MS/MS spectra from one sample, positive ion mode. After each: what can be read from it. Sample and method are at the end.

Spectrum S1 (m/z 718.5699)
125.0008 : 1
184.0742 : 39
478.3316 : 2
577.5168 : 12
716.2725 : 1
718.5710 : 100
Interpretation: Level 3: PC O-32:1 | C40H80NO7P | [M+H]+. Eluted at 418 s.
Fragment ions: 184.0742 = C5H15NO4P+; 577.5168 = C37H69O4+; 718.5710 = precursor

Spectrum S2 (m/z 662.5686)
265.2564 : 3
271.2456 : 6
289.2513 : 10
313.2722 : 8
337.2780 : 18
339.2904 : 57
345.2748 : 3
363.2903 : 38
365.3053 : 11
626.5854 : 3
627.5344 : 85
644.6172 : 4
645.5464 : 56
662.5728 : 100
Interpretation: Composition C41H76NO5+; not identified further. Eluted at 477 s.
Fragment ions: 337.2780 = C24H35N+•; 339.2904 = C21H39O3+; 363.2903 = C23H39O3+; 365.3053 = C23H41O3+; 627.5344 = C41H71O4+ loss of H2O + NH3; 645.5464 = C41H73O5+ loss of NH3; 662.5728 = precursor

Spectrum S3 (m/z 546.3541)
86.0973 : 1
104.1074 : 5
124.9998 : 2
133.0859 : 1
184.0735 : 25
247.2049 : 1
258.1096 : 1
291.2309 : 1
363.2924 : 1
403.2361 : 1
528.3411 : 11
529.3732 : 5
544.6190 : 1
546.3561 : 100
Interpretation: [M+H]+ of LPC 20:3, C28H52NO7P (rule-based lipid annotation). The chain is known only by its carbons and double bonds. Eluted at 98 s.
Fragment ions: 86.0973 = C5H12N+; 104.1074 = C5H14NO+; 124.9998 = C2H6O4P+; 184.0735 = C5H15NO4P+; 291.2309 = C19H31O2+; 546.3561 = precursor

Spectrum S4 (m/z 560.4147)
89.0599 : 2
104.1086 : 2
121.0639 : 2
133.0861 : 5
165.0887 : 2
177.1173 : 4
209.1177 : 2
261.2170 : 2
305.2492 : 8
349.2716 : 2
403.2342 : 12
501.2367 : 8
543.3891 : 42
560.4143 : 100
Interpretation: Ion C30H58NO8+, likely [M+NH4]+ of C30H54O8; structure open. Eluted at 104 s.
Fragment ions: 209.1177 = C12H17O3+; 305.2492 = C20H33O2+; 403.2342 = C20H35O8+; 543.3891 = C30H55O8+ loss of NH3; 560.4143 = precursor
Structure candidates for C30H54O8 [M+NH4]+, most likely first: CCCCCCCCCCc1ccc(OCCOCCOCCOCCOCCOCCOCCO)cc1 (in silico) 11%; CCCCCCCC(C)(C)c1ccc(OCCOCCOCCOCCOCCOCCOCCO)cc1 (in silico) 4%; other 85%

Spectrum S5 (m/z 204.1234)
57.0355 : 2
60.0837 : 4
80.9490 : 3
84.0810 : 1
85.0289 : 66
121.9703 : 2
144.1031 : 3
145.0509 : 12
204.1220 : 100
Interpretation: Acetylcarnitine, C9H17NO4, [M+H]+, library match (level 2). SMILES CC(=O)OC(CC(=O)[O-])C[N+](C)(C)C Shorthand CAR 2:0. Eluted at 22 s.
Fragment ions: 84.0810 = C5H10N+; 85.0289 = C4H5O2+ acylcarnitine marker; 144.1031 = C7H14NO2+ loss of C2H4O2; 145.0509 = C6H9O4+ loss of C3H9N; 204.1220 = precursor

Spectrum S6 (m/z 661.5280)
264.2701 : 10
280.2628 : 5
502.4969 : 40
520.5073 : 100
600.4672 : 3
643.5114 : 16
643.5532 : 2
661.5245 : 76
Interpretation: [M+H]+ of C36H73N2O6P. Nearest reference: PE-Cer 34:1;O2; the fit is partial. Eluted at 362 s.
Fragment ions: 264.2701 = C18H34N+; 280.2628 = C18H34NO+; 502.4969 = C34H64NO+; 520.5073 = C34H66NO2+; 661.5245 = precursor

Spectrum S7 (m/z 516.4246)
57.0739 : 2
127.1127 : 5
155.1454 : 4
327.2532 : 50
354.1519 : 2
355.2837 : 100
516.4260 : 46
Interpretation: Ion C29H58NO6+, likely [M+NH4]+ of C29H54O6; structure open. Likely class: Glycerolipids. Eluted at 362 s.
Fragment ions: 127.1127 = C8H15O+; 327.2532 = C19H35O4+; 355.2837 = C21H39O4+; 516.4260 = precursor

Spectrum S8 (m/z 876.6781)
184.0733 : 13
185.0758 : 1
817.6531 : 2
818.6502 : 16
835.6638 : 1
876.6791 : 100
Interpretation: [M+H]+ of PC O-44:6, C52H94NO7P (rule-based lipid annotation). Eluted at 473 s.
Fragment ions: 184.0733 = C5H15NO4P+; 817.6531 = C50H90O6P+ loss of C2H5NO; 818.6502 = C49H89NO6P+ loss of C3H6O; 876.6791 = precursor

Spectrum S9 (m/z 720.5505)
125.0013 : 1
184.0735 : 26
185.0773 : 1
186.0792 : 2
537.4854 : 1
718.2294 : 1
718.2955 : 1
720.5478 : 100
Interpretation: Fragments are those of a phosphatidylcholine. Mass fits PC 31:0, C39H78NO8P, as [M+H]+. Eluted at 369 s.
Fragment ions: 184.0735 = C5H15NO4P+; 720.5478 = precursor

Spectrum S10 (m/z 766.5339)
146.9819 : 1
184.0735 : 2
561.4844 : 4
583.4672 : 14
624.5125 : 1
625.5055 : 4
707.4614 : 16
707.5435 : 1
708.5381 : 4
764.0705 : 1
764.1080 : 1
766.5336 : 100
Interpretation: Ion C41H78NNaO8P+, likely [M+Na]+ of C41H78NO8P; structure open. Eluted at 363 s.
Fragment ions: 146.9819 = C2H5NaO4P+; 707.4614 = C38H69NaO8P+ loss of C3H9N; 766.5336 = precursor

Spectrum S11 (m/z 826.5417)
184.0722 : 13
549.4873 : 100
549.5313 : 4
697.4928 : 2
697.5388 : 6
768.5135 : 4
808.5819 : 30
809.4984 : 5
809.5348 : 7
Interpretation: Level 3: PI 32:1 | C41H77O13P | [M+NH4]+. Eluted at 310 s.
Fragment ions: 549.4873 = C35H65O4+; 697.5388 = C37H78O9P+

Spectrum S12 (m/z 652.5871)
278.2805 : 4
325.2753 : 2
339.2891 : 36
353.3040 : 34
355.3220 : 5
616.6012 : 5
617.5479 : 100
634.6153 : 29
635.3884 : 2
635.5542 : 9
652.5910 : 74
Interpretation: Head-group and chain ions give diacylglycerol: DG 18:1_19:1, C40H74O5, [M+NH4]+. Eluted at 503 s.
Fragment ions: 339.2891 = C21H39O3+; 353.3040 = C22H41O3+; 355.3220 = C22H43O3+; 652.5910 = precursor

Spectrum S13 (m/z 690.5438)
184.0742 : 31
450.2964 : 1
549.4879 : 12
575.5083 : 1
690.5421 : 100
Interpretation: ether phosphatidylcholine; PC O-30:1; C38H76NO7P; [M+H]+. Only the total of carbons and double bonds is known. Eluted at 382 s.
Fragment ions: 184.0742 = C5H15NO4P+; 549.4879 = C35H65O4+; 690.5421 = precursor

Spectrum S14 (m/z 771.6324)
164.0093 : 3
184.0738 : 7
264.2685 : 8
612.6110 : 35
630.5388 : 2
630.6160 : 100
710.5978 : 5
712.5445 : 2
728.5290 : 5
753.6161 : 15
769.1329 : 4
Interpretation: Composition C44H88N2O6P+; not identified further. Eluted at 472 s.
Fragment ions: 184.0738 = C5H15NO4P+; 264.2685 = C18H34N+; 612.6110 = C42H78NO+

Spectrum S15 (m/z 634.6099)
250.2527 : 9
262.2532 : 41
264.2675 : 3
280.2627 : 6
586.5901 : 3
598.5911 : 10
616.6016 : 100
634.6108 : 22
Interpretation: Composition C41H80NO3+; not identified further. Eluted at 503 s.
Fragment ions: 250.2527 = C17H32N+; 262.2532 = C18H32N+; 280.2627 = C18H34NO+; 598.5911 = C41H76NO+ loss of 2 H2O; 616.6016 = C41H78NO2+ loss of H2O; 634.6108 = precursor

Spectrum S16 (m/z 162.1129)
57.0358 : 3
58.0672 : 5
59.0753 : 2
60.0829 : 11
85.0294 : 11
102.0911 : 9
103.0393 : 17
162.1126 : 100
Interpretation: Composition C7H16NO3+; not identified further. Likely class: Organonitrogen compounds. Eluted at 22 s.
Fragment ions: 85.0294 = C4H5O2+ loss of C3H11NO; 102.0911 = C5H12NO+ loss of C2H4O2; 103.0393 = C4H7O3+ loss of C3H9N; 162.1126 = precursor

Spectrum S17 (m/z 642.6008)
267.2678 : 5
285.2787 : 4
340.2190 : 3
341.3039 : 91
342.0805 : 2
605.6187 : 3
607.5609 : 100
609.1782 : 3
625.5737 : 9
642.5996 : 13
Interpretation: Lipid DG 18:0_18:0 (C39H76O5, [M+NH4]+), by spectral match. Eluted at 531 s.
Fragment ions: 267.2678 = C18H35O+; 285.2787 = C18H37O2+; 341.3039 = C21H41O3+; 642.5996 = precursor

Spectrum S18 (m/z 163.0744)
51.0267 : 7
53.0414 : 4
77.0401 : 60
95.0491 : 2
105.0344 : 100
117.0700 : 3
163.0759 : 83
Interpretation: Composition C10H11O2+; not identified further. May be an in-source fragment. Eluted at 32 s.
Fragment ions: 105.0344 = C7H5O+ loss of C3H6O; 163.0759 = precursor

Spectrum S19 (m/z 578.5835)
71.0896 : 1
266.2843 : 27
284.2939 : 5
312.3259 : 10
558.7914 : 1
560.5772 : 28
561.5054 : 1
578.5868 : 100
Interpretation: Composition C38H76NO2+; not identified further. Eluted at 492 s.
Fragment ions: 266.2843 = C18H36N+; 284.2939 = C18H38NO+; 312.3259 = C20H42NO+; 560.5772 = C38H74NO+ loss of H2O; 578.5868 = precursor
Structure candidates for C38H75NO2 [M+H]+, most likely first: N-[(E,2S,3R)-3-hydroxyoctadec-4-en-2-yl]icosanamide, CCCCCCCCCCCCCC=CC(O)C(C)NC(=O)CCCCCCCCCCCCCCCCCCC 30%; N-[(E,2R)-1-hydroxyoctadec-4-en-2-yl]icosanamide, CCCCCCCCCCCCCC=CCC(CO)NC(=O)CCCCCCCCCCCCCCCCCCC 5%; other 65%

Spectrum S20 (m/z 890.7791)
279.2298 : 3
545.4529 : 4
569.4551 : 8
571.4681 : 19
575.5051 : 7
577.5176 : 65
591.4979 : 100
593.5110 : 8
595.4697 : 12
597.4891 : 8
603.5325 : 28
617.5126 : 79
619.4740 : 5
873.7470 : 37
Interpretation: Composition C55H104NO7+; not identified further. Eluted at 578 s.
Fragment ions: 575.5051 = C37H67O4+; 577.5176 = C37H69O4+; 591.4979 = C37H67O5+; 603.5325 = C39H71O4+; 617.5126 = C39H69O5+

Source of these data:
Source: Homo sapiens
Run details: clinical group: bipolar disorder (type I); material: fasted plasma; method: positive mode QTOF
Data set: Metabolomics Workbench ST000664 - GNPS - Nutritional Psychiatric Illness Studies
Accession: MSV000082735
